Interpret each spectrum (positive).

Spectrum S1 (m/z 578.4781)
82.065 385
91.054 106 C7H7+
94.065 431
95.049 999 C6H7O+
108.081 191
109.065 154 C7H9O+
133.101 112 C10H13+
145.101 208 C11H13+
161.097 109 C11H13O+
173.096 134 C12H13O+
190.123 549 C12H16NO+
191.107 133 C12H15O2+
193.159 99 C13H21O+
208.134 221 C12H18NO2+
Precursor ion composition C35H64NO5+; no structure assigned. Observed at 762 s.

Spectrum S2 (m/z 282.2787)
81.070 365 C6H9+
83.086 683 C6H11+
95.086 565 C7H11+
97.101 683 C7H13+
109.101 274 C8H13+
111.081 225 C7H11O+
111.117 342 C8H15+
114.091 300 C6H12NO+
121.101 323 C9H13+
135.117 440 C10H15+
149.133 303 C11H17+
247.242 471 C18H31+ (H2O + NH3 lost)
265.253 428 C18H33O+ (NH3 lost)
282.279 999 precursor
Composition C18H36NO+; not identified further. Class: Fatty Acyls. Possibly formed in the source. Observed at 674 s.

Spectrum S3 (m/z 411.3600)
81.070 105 C6H9+
83.086 140 C6H11+
95.086 123 C7H11+
97.065 999 C6H9O+
97.101 90 C7H13+
109.065 865 C7H9O+
109.101 77 C8H13+
121.102 47 C9H13+
123.081 99 C8H11O+
123.117 33
135.117 47 C10H15+
149.132 32
313.253 75 C22H33O+ (C7H14 lost)
411.362 871 precursor
Likely formula C29H46O ([M+H]+, ion C29H47O+). Observed at 739 s.
Structure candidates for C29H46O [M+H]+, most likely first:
21% Stigmasta-4,22-dien-3-one, CCC(C=CC(C)C1CCC2C3CCC4=CC(=O)CCC4(C)C3CCC12C)C(C)C
3% C=C(CCC(C)C1CCC2C3CCC4=CC(=O)CCC4(C)C3CCC12C)C(C)CC
76% none of these

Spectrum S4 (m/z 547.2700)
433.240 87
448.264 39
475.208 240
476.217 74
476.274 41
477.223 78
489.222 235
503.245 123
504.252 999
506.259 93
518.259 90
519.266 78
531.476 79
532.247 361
Not annotated. Observed at 725 s.

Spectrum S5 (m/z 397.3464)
81.070 35 C6H9+
83.049 63 C5H7O+
83.086 480 C6H11+
95.086 63 C7H11+
97.065 777 C6H9O+
109.065 618 C7H9O+
109.101 25
121.101 19
123.081 20
125.133 240 C9H17+
262.769 19
271.206 25
327.269 58 C23H35O+ (C5H10 lost)
397.347 999 precursor
Composition C28H45O+; not identified further. Class: Steroids and steroid derivatives. Observed at 727 s.

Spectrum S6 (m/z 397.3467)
81.070 166 C6H9+
83.049 72 C5H7O+
83.086 84 C6H11+
95.086 133 C7H11+
97.065 989 C6H9O+
97.102 105 C7H13+
109.065 999 C7H9O+
109.101 119 C8H13+
123.080 88 C8H11O+
147.117 72 C11H15+
173.096 84 C12H13O+
191.107 184
313.253 99 C22H33O+ (C6H12 lost)
397.348 860 precursor
Likely formula C28H44O ([M+H]+, ion C28H45O+). Class: Steroids and steroid derivatives. Observed at 686 s.
Structure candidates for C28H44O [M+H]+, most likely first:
30% Ergosta-4,24(28)-dien-3-one, C=C(CCC(C)C1CCC2C3CCC4=CC(=O)CCC4(C)C3CCC12C)C(C)C
4% CCC(C=CCC1CCC2C3CCC4=CC(=O)CCC4(C)C3CCC12C)C(C)C
66% none of these

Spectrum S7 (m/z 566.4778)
76.040 999 C2H6NO2+
81.070 189 C6H9+
83.086 112 C6H11+
93.070 70 C7H9+
95.085 165 C7H11+
97.101 159 C7H13+
107.086 86 C8H11+
109.101 85 C8H13+
121.101 190 C9H13+
135.117 150 C10H15+
149.133 115 C11H17+
233.226 158 C17H29+
326.269 757 C19H36NO3+
344.281 121
Composition C34H64NO5+; not identified further. Observed at 739 s.

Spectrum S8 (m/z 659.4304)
105.070 98 C8H9+
107.085 157 C8H11+
109.101 999 C8H13+
119.086 193 C9H11+
121.102 113 C9H13+
131.086 121 C10H11+
137.096 100 C9H13O+
145.101 97 C11H13+
147.081 140 C10H11O+
149.096 150 C10H13O+
155.107 98
157.101 174 C12H13+
159.080 119 C11H11O+
209.133 91 C16H17+
Neutral formula C42H58O6 ([M+H]+); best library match Fucoxanthin, SMILES C12(CC(=O)C(C)=CC=CC(C)=CC=CC=C(C)C=CC=C(C)C=C=C3C(C)(C)CC(OC(C)=O)CC3(C)O)OC1(C)CC(O)CC2(C)C. Observed at 679 s.

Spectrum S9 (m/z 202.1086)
79.029 42 C4H3N2+
93.045 55 C5H5N2+
119.060 24
120.056 146 C6H6N3+ (C4H6N2 lost)
121.063 36
134.071 33
161.082 999 C8H9N4+ (C2H3N lost)
179.093 157
202.109 153 precursor
Composition C10H12N5+; not identified further. Observed at 730 s.

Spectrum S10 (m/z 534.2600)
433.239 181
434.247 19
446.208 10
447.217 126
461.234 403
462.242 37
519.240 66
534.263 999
Not annotated. Observed at 697 s.

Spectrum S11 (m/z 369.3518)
81.070 331 C6H9+
83.086 168 C6H11+
95.086 389 C7H11+
97.101 165 C7H13+
109.101 403 C8H13+
121.101 203 C9H13+
123.117 175 C9H15+
133.101 185 C10H13+
135.117 458 C10H15+
147.117 722 C11H15+
149.133 201 C11H17+
161.133 606 C12H17+
175.148 235 C13H19+
369.352 999 precursor
Composition C27H45+; not identified further. Observed at 675 s.

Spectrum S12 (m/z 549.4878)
81.070 90 C6H9+
95.086 91 C7H11+
105.070 73 C8H9+
109.065 84 C7H9O+
119.085 88 C9H11+
147.117 69 C11H15+
161.133 78 C12H17+
163.112 76 C11H15O+
165.128 338 C11H17O+
177.127 123 C12H17O+
261.220 267 C18H29O+
289.216 999 C19H29O2+
307.226 250 C19H31O3+
531.477 691 C35H63O3+ (H2O lost)
Composition C35H65O4+; not identified further. Observed at 756 s.

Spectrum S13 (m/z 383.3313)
81.070 114 C6H9+
83.049 81 C5H7O+
83.086 44 C6H11+
95.086 89 C7H11+
97.065 999 C6H9O+
109.065 816 C7H9O+
109.101 42 C8H13+
111.117 871 C8H15+
121.065 277 C8H9O+
123.080 60 C8H11O+
147.080 43 C10H11O+
271.207 91 C19H27O+
365.321 47 C27H41+ (H2O lost)
383.331 934 precursor
Likely formula C27H42O ([M+H]+, ion C27H43O+). Observed at 679 s.
Structure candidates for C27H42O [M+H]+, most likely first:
30% CC(C)CC=CC(C)C1CCC2C3CCC4=CC(=O)CCC4(C)C3CCC12C
21% CCC(C)C=CC(C)C1CCC2C3CCC4=CC(=O)CCC4(C)C3CCC12C
49% none of these

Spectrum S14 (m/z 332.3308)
91.054 339 C7H7+
240.269 217 C16H34N+ (C7H8 lost)
332.331 999 precursor
Benzyl-dimethyl-tetradecylammonium, CCCCCCCCCCCCCC[N+](C)(C)Cc1ccccc1 or a close isomer (C23H42N, [M]+). Observed at 752 s.
Structure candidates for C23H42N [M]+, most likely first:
99% Benzyl-dimethyl-tetradecylammonium, CCCCCCCCCCCCCC[N+](C)(C)Cc1ccccc1
1% none of these

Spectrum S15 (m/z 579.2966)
407.223 108
421.239 157
422.247 103
475.210 45
476.221 57 C32H30NO3+
477.224 72
489.230 20
504.252 53
507.238 20
508.281 59
536.278 48
547.270 43 C34H35N4O3+ (CH4O lost)
564.273 891 C34H36N4O4+•
579.297 999 precursor
Likely formula C35H38N4O4 ([M+H]+, ion C35H39N4O4+). Observed at 742 s.
Structure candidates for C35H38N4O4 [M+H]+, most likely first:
13% CCC1=C(C)C2=NC1=CC1=C(C)C3=C(O)CC(=C4NC(=C(C)C5=NC(=C2)C(C(C)=O)=C5C)C(C)C4CCC(=O)OC)C3=N1
6% CCC(O)=C1C2=NC(=C1C)C=C1NC(=C3CC(=O)C4=C(C)C(=CC5=NC(=C2)C(C)=C5CC)N=C34)C(CCC(=O)OC)C1C
81% none of these

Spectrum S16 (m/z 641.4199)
93.070 365 C7H9+
95.086 381 C7H11+
97.065 484 C6H9O+
105.070 281 C8H9+
109.101 339 C8H13+
113.096 662 C7H13O+
119.086 564 C9H11+
131.086 273 C10H11+
133.101 310 C10H13+
143.086 282 C11H11+
145.101 326 C11H13+
147.081 536 C10H11O+
155.107 999 C9H15O2+
157.102 356 C12H13+
Tentative composition C42H57O5+. Observed at 684 s.

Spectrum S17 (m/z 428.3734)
79.054 75 C6H7+
81.070 143 C6H9+
95.086 235 C7H11+
101.023 25
105.070 154 C8H9+
123.080 999 C8H11O+
133.065 30
141.091 180 C8H13O2+
151.076 809 C9H11O2+
169.086 338 C9H13O3+
187.097 349 C9H15O4+
393.336 27
Composition C25H50NO4+; not identified further. Observed at 730 s.

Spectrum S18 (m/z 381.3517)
81.070 274 C6H9+
83.086 245 C6H11+
95.086 333 C7H11+
107.085 175 C8H11+
109.101 279 C8H13+
121.101 167 C9H13+
135.117 280 C10H15+
147.117 403 C11H15+
149.133 218 C11H17+
159.117 196 C12H15+
161.133 421 C12H17+
173.133 169 C13H17+
175.148 189 C13H19+
381.352 999 precursor
Composition C28H45+; not identified further. Observed at 736 s.
Structure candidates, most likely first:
7% 24-Methylenecholesterol, C=C(CCC(C)C1CCC2C3CC=C4CC(O)CCC4(C)C3CCC12C)C(C)C as [M+H-H2O]+
4% CC(CC1=CCCCC1)C1CCC2C3CC=C4CCCCC4(C)C3CCC12C as [M+H]+
3% CC(C=CC(C)C(C)C)=C1CCC2C3CC=C4CCCCC4(C)C3CCC12C as [M+H]+
3% CCC(C)(O)CCCC(C)C1CCC2C3CC=C4CC(O)CCC4(C)C3CCC12C as [M+H-2H2O]+
83% none of these

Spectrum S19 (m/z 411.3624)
80.948 134
81.070 118 C6H9+
83.086 999 C6H11+
90.977 39
97.065 417 C6H9O+
97.101 75 C7H13+
109.065 245 C7H9O+
139.148 71 C10H19+
216.923 37
411.362 689 precursor
Composition C29H47O+; not identified further. Observed at 783 s.

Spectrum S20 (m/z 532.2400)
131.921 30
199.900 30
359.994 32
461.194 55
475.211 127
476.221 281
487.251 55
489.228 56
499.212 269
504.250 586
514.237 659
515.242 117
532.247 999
Not annotated. Observed at 687 s.

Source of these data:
Source given for the study: environmental samples
Mass spectrometer: Q Exactive
Preparation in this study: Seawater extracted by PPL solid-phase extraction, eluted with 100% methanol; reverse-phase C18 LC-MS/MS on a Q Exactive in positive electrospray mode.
Material: seawater dissolved organic matter
Extract: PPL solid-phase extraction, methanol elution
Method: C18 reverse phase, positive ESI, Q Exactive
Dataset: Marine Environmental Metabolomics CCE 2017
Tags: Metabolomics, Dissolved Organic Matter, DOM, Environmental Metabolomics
